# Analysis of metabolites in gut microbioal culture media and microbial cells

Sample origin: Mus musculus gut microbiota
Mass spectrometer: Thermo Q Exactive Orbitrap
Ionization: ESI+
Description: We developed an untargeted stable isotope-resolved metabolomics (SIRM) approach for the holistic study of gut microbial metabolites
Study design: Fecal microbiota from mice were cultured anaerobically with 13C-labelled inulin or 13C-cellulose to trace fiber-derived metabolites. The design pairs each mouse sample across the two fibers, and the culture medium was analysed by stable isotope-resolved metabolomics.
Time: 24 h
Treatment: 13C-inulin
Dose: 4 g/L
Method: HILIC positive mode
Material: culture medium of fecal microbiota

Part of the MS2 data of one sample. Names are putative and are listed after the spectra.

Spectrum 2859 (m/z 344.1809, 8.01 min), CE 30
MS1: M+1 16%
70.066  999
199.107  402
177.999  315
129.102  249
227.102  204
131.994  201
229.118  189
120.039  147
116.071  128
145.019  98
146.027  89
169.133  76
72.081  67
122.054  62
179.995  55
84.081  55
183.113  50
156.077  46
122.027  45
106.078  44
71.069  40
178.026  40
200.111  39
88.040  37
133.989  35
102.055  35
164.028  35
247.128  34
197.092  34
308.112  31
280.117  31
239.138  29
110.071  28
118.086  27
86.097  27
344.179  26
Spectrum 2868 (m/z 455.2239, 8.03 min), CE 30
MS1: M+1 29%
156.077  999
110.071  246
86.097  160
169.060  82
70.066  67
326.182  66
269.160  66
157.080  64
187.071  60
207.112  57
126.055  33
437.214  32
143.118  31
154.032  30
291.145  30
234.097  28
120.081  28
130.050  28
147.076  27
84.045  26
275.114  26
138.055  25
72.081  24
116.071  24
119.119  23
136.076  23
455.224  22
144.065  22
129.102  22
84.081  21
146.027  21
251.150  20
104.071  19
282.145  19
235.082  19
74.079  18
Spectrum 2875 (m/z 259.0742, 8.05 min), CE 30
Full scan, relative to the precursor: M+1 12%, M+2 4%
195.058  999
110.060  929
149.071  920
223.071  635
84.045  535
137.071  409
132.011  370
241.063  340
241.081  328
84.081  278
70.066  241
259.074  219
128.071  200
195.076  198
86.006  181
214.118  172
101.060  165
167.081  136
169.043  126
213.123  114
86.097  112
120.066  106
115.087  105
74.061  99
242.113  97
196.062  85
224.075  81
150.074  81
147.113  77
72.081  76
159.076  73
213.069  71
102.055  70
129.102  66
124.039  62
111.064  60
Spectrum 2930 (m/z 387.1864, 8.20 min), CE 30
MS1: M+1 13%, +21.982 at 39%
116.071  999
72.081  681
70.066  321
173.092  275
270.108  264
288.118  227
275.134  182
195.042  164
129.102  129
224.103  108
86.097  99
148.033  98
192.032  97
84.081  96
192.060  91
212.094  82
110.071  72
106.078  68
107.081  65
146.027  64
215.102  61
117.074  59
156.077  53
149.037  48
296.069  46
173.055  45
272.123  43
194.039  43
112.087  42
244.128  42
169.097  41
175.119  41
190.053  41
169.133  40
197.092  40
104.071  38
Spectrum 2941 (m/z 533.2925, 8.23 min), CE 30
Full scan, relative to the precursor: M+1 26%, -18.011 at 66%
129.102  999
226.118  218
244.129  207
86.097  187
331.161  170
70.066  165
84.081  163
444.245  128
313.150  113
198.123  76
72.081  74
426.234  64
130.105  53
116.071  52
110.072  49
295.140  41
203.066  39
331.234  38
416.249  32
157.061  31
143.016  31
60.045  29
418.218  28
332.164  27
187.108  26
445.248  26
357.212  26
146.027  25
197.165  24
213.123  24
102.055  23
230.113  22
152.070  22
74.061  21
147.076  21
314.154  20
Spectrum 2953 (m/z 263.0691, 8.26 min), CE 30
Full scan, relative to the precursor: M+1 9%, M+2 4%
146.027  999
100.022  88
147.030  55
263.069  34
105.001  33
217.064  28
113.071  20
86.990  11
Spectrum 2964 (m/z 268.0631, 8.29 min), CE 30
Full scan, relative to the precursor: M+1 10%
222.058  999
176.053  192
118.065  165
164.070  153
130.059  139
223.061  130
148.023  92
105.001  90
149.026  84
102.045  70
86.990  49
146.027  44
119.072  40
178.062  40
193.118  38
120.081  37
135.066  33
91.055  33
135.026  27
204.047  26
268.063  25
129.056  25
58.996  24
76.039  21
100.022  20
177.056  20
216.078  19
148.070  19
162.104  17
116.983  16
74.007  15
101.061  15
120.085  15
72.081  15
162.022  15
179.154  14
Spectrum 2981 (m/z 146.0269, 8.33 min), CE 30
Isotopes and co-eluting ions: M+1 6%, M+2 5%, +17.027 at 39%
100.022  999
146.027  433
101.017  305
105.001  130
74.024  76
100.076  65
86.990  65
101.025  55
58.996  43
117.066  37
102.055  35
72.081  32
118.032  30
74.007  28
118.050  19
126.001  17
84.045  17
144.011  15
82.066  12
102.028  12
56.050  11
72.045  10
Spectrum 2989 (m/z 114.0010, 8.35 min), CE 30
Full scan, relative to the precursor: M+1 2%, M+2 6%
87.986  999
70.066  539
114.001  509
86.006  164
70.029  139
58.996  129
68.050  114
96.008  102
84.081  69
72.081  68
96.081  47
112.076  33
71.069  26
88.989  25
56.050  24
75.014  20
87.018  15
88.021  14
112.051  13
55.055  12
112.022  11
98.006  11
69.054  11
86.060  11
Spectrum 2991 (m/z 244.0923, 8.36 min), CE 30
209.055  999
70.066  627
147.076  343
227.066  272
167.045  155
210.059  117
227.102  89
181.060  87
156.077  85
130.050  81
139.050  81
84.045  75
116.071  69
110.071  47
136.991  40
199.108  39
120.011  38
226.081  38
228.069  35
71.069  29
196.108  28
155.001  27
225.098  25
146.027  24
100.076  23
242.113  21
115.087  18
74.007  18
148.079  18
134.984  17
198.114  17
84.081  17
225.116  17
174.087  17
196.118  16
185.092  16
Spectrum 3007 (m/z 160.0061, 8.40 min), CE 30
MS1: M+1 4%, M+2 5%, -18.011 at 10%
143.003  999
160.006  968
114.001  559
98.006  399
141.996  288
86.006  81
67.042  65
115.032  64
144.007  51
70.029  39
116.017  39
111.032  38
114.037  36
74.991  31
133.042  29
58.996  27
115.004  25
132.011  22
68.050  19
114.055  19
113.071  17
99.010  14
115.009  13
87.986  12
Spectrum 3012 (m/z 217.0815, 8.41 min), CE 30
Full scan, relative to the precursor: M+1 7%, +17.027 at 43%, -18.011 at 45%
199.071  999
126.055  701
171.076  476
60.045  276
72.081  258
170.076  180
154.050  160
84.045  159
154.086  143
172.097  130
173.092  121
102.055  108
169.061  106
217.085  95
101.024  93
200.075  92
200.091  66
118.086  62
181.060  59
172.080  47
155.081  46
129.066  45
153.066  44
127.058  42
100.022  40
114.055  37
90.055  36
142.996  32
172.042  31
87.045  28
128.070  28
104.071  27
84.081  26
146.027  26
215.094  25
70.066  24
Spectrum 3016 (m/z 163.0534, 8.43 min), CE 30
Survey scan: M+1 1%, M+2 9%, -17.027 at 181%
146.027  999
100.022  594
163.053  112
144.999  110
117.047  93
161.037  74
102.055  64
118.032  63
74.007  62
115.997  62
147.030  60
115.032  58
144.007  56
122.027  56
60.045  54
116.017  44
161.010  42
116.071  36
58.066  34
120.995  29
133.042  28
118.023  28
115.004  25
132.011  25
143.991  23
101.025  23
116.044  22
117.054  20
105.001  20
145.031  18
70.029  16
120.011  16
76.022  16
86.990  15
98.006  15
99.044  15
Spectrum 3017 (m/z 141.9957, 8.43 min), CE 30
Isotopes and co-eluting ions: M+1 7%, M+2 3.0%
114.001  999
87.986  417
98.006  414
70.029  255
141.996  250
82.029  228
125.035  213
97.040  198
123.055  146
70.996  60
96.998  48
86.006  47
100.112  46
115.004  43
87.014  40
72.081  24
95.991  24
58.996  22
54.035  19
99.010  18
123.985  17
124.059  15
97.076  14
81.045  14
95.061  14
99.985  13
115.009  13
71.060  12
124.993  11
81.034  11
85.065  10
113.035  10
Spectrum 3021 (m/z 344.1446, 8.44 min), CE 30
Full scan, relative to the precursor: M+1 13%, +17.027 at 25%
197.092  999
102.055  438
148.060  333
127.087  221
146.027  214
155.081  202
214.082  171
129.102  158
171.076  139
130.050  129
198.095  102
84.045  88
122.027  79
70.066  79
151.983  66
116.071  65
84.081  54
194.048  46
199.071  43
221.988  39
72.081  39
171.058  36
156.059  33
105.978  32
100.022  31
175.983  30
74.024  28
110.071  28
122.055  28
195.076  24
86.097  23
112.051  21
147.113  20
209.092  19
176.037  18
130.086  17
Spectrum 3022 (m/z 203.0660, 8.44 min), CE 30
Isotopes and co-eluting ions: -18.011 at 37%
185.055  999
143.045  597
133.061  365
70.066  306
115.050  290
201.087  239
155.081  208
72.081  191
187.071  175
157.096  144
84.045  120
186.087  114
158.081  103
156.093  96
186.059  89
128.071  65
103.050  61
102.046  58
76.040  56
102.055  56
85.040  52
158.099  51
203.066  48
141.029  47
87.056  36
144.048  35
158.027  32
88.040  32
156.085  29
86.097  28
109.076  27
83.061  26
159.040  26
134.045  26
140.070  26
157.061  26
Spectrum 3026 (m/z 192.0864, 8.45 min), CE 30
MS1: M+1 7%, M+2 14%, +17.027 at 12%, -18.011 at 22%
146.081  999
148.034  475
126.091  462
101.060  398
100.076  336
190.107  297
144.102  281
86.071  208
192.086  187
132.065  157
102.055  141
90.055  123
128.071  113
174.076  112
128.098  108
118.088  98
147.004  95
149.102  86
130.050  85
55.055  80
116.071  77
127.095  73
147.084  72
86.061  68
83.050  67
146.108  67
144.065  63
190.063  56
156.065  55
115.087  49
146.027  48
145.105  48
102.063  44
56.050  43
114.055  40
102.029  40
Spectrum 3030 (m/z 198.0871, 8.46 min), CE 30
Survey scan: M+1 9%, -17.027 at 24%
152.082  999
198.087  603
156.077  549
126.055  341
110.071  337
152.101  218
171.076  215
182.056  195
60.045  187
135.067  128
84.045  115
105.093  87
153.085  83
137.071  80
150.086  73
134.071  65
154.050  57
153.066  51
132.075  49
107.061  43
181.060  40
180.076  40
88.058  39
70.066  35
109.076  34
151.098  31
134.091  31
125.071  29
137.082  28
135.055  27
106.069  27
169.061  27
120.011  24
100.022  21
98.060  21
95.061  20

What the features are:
2859 (344.1809): C15H26N3O6+; most likely C15H25N3O6 as [M+H]+. No structure assigned. (p = 0.97).
Annotated peaks: 344.179: C15H26N3O6+ precursor; 229.118: C10H17N2O4+ (C5H9NO2 lost); 227.102: C10H15N2O4+ (C5H11NO2 lost); 199.107: C9H15N2O3+ (C6H11NO3 lost); 183.113: C9H15N2O2+ (C6H11NO4 lost); 169.133: C9H17N2O+ (C6H9NO5 lost); 156.077: C6H10N3O2+ (C9H16O4 lost); 131.994: C3H2NO5+; 129.102: C6H13N2O+; 116.071: C5H10NO2+; 84.081: C5H10N+; 72.081: C4H10N+; 70.066: C4H8N+
2868 (455.2239): C19H31N6O7+; most likely C19H30N6O7 as [M+H]+. No structure assigned. (p = 0.97).
Annotated peaks: 455.224: C19H31N6O7+ precursor; 326.182: C14H24N5O4+ (C5H7NO3 lost); 207.112: C11H15N2O2+; 187.071: C7H11N2O4+; 169.060: C7H9N2O3+; 156.077: C6H10N3O2+; 110.071: C5H8N3+; 86.097: C5H12N+; 70.066: C4H8N+
2875 (259.0742): Best ion formula, uncertain: C10H15N2O4S+. (p = 0.82).
Annotated peaks: 259.074: C10H15N2O4S+ precursor; 241.063: C10H13N2O3S+ (H2O lost); 223.071: C10H11N2O4+ (H4S lost); 213.069: C9H13N2O2S+ (CH2O2 lost); 195.076: C9H11N2O3+ (CH4OS lost); 195.058: C9H11N2OS+ (CH2O2 + H2O lost); 169.043: C7H9N2OS+ (C3H6O3 lost); 167.081: C8H11N2O2+ (C2H4O2S lost); 159.076: C6H11N2O3+ (C4H4OS lost); 149.071: C8H9N2O+ (C2H6O3S lost); 137.071: C7H9N2O+ (C3H6O3S lost); 132.011: C4H6NO2S+ (C6H9NO2 lost); 129.102: C6H13N2O+ (C4H2O3S lost); 128.071: C6H10NO2+ (C4H5NO2S lost); 124.039: C6H6NO2+ (C4H9NO2S lost); 120.066: C4H10NO3+ (C6H5NOS lost); 115.087: C5H11N2O+ (C5H4O3S lost); 110.060: C6H8NO+ (C4H7NO3S lost); 102.055: C4H8NO2+ (C6H7NO2S lost); 101.060: C5H9O2+ (C5H6N2O2S lost); 86.097: C5H12N+ (C5H3NO4S lost); 86.006: C3H4NS+ (C7H11NO4 lost); 84.081: C5H10N+ (C5H5NO4S lost); 84.045: C4H6NO+ (C6H9NO3S lost); 74.061: C3H8NO+ (C7H7NO3S lost); 72.081: C4H10N+ (C6H5NO4S lost); 70.066: C4H8N+ (C6H7NO4S lost)
2930 (387.1864): C16H27N4O7+; most likely C16H26N4O7 as [M+H]+. No structure assigned. (p = 0.92).
Ranked candidates for C16H26N4O7 [M+H]+: 0.12 CC(C)C(N)C(=O)NC(CC(=O)O)C(=O)NCC(=O)N1CCCC1C(=O)O (in silico); 0.88 none of these
Annotated peaks: 288.118: C11H18N3O6+ (C5H9NO lost); 275.134: C10H19N4O5+ (C6H8O2 lost); 270.108: C11H16N3O5+ (C5H11NO2 lost); 244.128: C10H18N3O4+ (C6H9NO3 lost); 224.103: C10H14N3O3+ (C6H13NO4 lost); 215.102: C9H15N2O4+ (C7H12N2O3 lost); 197.092: C9H13N2O3+ (C7H14N2O4 lost); 175.119: C6H15N4O2+; 173.092: C7H13N2O3+; 173.055: C6H9N2O4+; 169.133: C9H17N2O+; 169.097: C8H13N2O2+; 156.077: C6H10N3O2+; 129.102: C6H13N2O+; 116.071: C5H10NO2+; 112.087: C5H10N3+; 110.071: C5H8N3+; 107.081: C3H11N2O2+; 86.097: C5H12N+; 84.081: C5H10N+; 72.081: C4H10N+; 70.066: C4H8N+
2941 (533.2925): C22H41N6O9+; most likely C22H40N6O9 as [M+H]+. No structure assigned. Likely class: Carboxylic acids and derivatives.
Annotated peaks: 444.245: C19H34N5O7+ (C3H7NO2 lost); 426.234: C19H32N5O6+ (C3H9NO3 lost); 331.161: C13H23N4O6+; 244.129: C10H18N3O4+; 226.118: C10H16N3O3+; 198.123: C9H16N3O2+; 129.102: C6H13N2O+; 116.071: C5H10NO2+; 110.072: C5H8N3+; 86.097: C5H12N+; 84.081: C5H10N+; 72.081: C4H10N+; 70.066: C4H8N+
2953 (263.0691): C9H15N2O5S+; most likely C9H14N2O5S as [M+H]+. No structure assigned. Likely class: Carboxylic acids and derivatives. (p = 0.99).
Ranked candidates for C9H14N2O5S [M+H]+: 0.19 CC(NC(=O)C1(C)NC(C(=O)O)CS1)C(=O)O (in silico); 0.81 none of these
Annotated peaks: 263.069: C9H15N2O5S+ precursor; 146.027: C5H8NO2S+ (C4H7NO3 lost); 100.022: C4H6NS+ (C5H9NO5 lost)
2964 (268.0631): C12H14NO4S+; most likely C12H13NO4S as [M+H]+. No structure assigned. Likely class: Carboxylic acids and derivatives. (p = 0.90).
Ranked candidates for C12H13NO4S [M+H]+: 0.17 O=C(O)C1CSC(Cc2ccccc2)(C(=O)O)N1 (in silico); 0.03 O=C(O)C1CSC(C(C(=O)O)c2ccccc2)N1; 0.80 none of these
Annotated peaks: 268.063: C12H14NO4S+ precursor; 222.058: C11H12NO2S+ (CH2O2 lost); 176.053: C10H10NS+ (C2H4O4 lost); 164.070: C9H10NO2+ (C3H4O2S lost); 148.023: C8H6NS+ (C4H8O4 lost); 146.027: C5H8NO2S+ (C7H6O2 lost); 118.065: C8H8N+ (C4H6O4S lost); 105.001: C3H5O2S+ (C9H9NO2 lost); 86.990: C3H3OS+ (C9H11NO3 lost)
2981 (146.0269): Ion formula C5H8NO2S+; adduct and structure open. Possibly formed in the source. (p = 1.00).
Annotated peaks: 146.027: C5H8NO2S+ precursor; 105.001: C3H5O2S+ (C2H3N lost); 100.022: C4H6NS+ (CH2O2 lost); 86.990: C3H3OS+ (C2H5NO lost); 74.024: C2H4NO2+ (C3H4S lost); 58.996: C2H3S+ (C3H5NO2 lost)
2989 (114.0010): Ion formula C4H4NOS+; adduct and structure open. Possibly formed in the source. (p = 0.97).
Annotated peaks: 114.001: C4H4NOS+ precursor; 87.986: C2H2NOS+ (C2H2 lost); 86.006: C3H4NS+ (CO lost); 70.029: C3H4NO+ (CS lost); 58.996: C2H3S+ (C2HNO lost)
2991 (244.0923): Ion formula C9H14N3O5+; adduct and structure open. (p = 1.00).
Annotated peaks: 227.066: C9H11N2O5+ (NH3 lost); 209.055: C9H9N2O4+ (H2O + NH3 lost); 181.060: C8H9N2O3+ (CH5NO2 lost); 167.045: C7H7N2O3+ (C2H7NO2 lost); 156.077: C6H10N3O2+ (C3H4O3 lost); 147.076: C5H11N2O3+ (C4H3NO2 lost); 139.050: C6H7N2O2+ (C3H7NO3 lost); 130.050: C5H8NO3+ (C4H6N2O2 lost); 116.071: C5H10NO2+ (C4H4N2O3 lost); 110.071: C5H8N3+ (C4H6O5 lost); 84.045: C4H6NO+ (C5H8N2O4 lost); 70.066: C4H8N+ (C5H6N2O5 lost)
3007 (160.0061): Ion formula C5H6NO3S+; adduct and structure open.
Annotated peaks: 160.006: C5H6NO3S+ precursor; 143.003: C5H5NO2S+•; 141.996: C5H4NO2S+ (H2O lost); 114.001: C4H4NOS+ (CH2O2 lost); 98.006: C4H4NS+ (CH2O3 lost); 86.006: C3H4NS+ (C2H2O3 lost)
3012 (217.0815): Ion formula C8H13N2O5+; adduct and structure open. Likely class: Carboxylic acids and derivatives.
Annotated peaks: 199.071: C8H11N2O4+ (H2O lost); 181.060: C8H9N2O3+ (2 H2O lost); 173.092: C7H13N2O3+ (CO2 lost); 171.076: C7H11N2O3+ (CH2O2 lost); 169.061: C7H9N2O3+ (CH4O2 lost); 155.081: C7H11N2O2+ (CH2O3 lost); 154.050: C7H8NO3+ (CH5NO2 lost); 153.066: C7H9N2O2+ (CH2O2 + H2O lost); 129.066: C5H9N2O2+ (C3H4O3 lost); 126.055: C6H8NO2+ (C2H5NO3 lost); 118.086: C5H12NO2+ (C3HNO3 lost); 102.055: C4H8NO2+ (C4H5NO3 lost); 101.024: C4H5O3+ (C4H8N2O2 lost); 84.045: C4H6NO+ (C4H7NO4 lost); 72.081: C4H10N+ (C4H3NO5 lost); 60.045: C2H6NO+ (C6H7NO4 lost)
3016 (163.0534): Ion formula C5H11N2O2S+; adduct and structure open. Likely class: Carboxylic acids and derivatives.
Ranked candidates for C5H10N2O2S [M+H]+: 0.20 2-amino-3-(2-iminoethylsulfanyl)propanoic acid, N=CCSCC(N)C(=O)O; 0.13 NCC1NC(C(=O)O)CS1 (in silico); 0.67 none of these
Annotated peaks: 163.053: C5H11N2O2S+ precursor; 146.027: C5H8NO2S+ (NH3 lost); 122.027: C3H8NO2S+ (C2H3N lost); 118.032: C4H8NOS+ (CH3NO lost); 117.047: C4H9N2S+ (CH2O2 lost); 116.017: C4H6NOS+ (CH5NO lost); 115.032: C4H7N2S+ (CH4O2 lost); 102.055: C4H8NO2+ (CH3NS lost); 100.022: C4H6NS+ (CH5NO2 lost); 74.007: C2H4NS+ (C3H7NO2 lost); 60.045: C2H6NO+ (C3H5NOS lost)
3017 (141.9957): Best ion formula, uncertain: C5H4NO2S+. May be an in-source fragment of 3007.
Annotated peaks: 141.996: C5H4NO2S+ precursor; 114.001: C4H4NOS+ (CO lost); 98.006: C4H4NS+ (CO2 lost); 87.986: C2H2NOS+ (C3H2O lost); 86.006: C3H4NS+ (C2O2 lost); 82.029: C4H4NO+ (COS lost); 70.996: C3H3S+ (C2HNO2 lost); 70.029: C3H4NO+ (C2OS lost)
3021 (344.1446): C14H22N3O7+; most likely C14H21N3O7 as [M+H]+. No structure assigned. (p = 0.94).
Annotated peaks: 214.082: C8H12N3O4+ (C6H10O3 lost); 199.071: C8H11N2O4+ (C6H11NO3 lost); 197.092: C9H13N2O3+ (C5H9NO4 lost); 171.076: C7H11N2O3+ (C7H11NO4 lost); 155.081: C7H11N2O2+ (C7H11NO5 lost); 151.983: C2H2NO7+ (C12H20N2 lost); 148.060: C5H10NO4+ (C9H12N2O3 lost); 130.050: C5H8NO3+; 129.102: C6H13N2O+; 127.087: C6H11N2O+; 116.071: C5H10NO2+; 102.055: C4H8NO2+; 84.081: C5H10N+; 84.045: C4H6NO+; 70.066: C4H8N+
3022 (203.0660): Ion formula C7H11N2O5+; adduct and structure open. (p = 0.96).
Annotated peaks: 203.066: C7H11N2O5+ precursor; 185.055: C7H9N2O4+ (H2O lost); 143.045: C5H7N2O3+ (C2H4O2 lost); 141.029: C5H5N2O3+ (C2H6O2 lost); 133.061: C4H9N2O3+ (C3H2O2 lost); 128.071: C6H10NO2+ (CHNO3 lost); 115.050: C4H7N2O2+ (C3H4O3 lost); 103.050: C3H7N2O2+ (C4H4O3 lost); 102.055: C4H8NO2+ (C3H3NO3 lost); 85.040: C3H5N2O+ (C4H6O4 lost); 84.045: C4H6NO+ (C3H5NO4 lost); 76.040: C2H6NO2+ (C5H5NO3 lost); 72.081: C4H10N+ (C3HNO5 lost); 70.066: C4H8N+ (C3H3NO5 lost)
3026 (192.0864): Ion formula C7H14NO5+; adduct and structure open. Another ion of the same compound would help confirm this. (p = 0.98).
Annotated peaks: 192.086: C7H14NO5+ precursor; 174.076: C7H12NO4+ (H2O lost); 156.065: C7H10NO3+ (2 H2O lost); 146.081: C6H12NO3+ (CH2O2 lost); 144.065: C6H10NO3+ (CH4O2 lost); 132.065: C5H10NO3+ (C2H4O2 lost); 130.050: C5H8NO3+ (C2H6O2 lost); 128.071: C6H10NO2+ (CH2O2 + H2O lost); 116.071: C5H10NO2+ (C2H4O3 lost); 114.055: C5H8NO2+ (C2H6O3 lost); 102.055: C4H8NO2+ (C3H6O3 lost); 101.060: C5H9O2+ (C2H5NO3 lost); 100.076: C5H10NO+ (C2H4O4 lost); 90.055: C3H8NO2+ (C4H6O3 lost); 86.061: C4H8NO+ (C3H6O4 lost); 83.050: C5H7O+ (C2H7NO4 lost); 56.050: C3H6N+ (C4H8O5 lost); 55.055: C4H7+ (C3H7NO5 lost)
3030 (198.0871): C8H12N3O3+; most likely C8H11N3O3 as [M+H]+. No structure assigned.
Ranked candidates for C8H11N3O3 [M+H]+: 0.25 N-Acetylhistidine, CC(=O)NC(Cc1cnc[nH]1)C(=O)O; 0.75 none of these
Annotated peaks: 198.087: C8H12N3O3+ precursor; 182.056: C7H8N3O3+ (CH4 lost); 181.060: C8H9N2O3+ (NH3 lost); 171.076: C7H11N2O3+ (HCN lost); 156.077: C6H10N3O2+ (C2H2O lost); 154.050: C7H8NO3+ (CH4N2 lost); 153.066: C7H9N2O2+ (CH3NO lost); 152.082: C7H10N3O+ (CH2O2 lost); 137.071: C7H9N2O+ (CH3NO2 lost); 134.071: C7H8N3+ (CH2O2 + H2O lost); 126.055: C6H8NO2+ (C2H4N2O lost); 110.071: C5H8N3+ (C3H4O3 lost); 107.061: C6H7N2+ (C2H5NO3 lost); 84.045: C4H6NO+ (C4H6N2O2 lost); 60.045: C2H6NO+ (C6H6N2O2 lost)
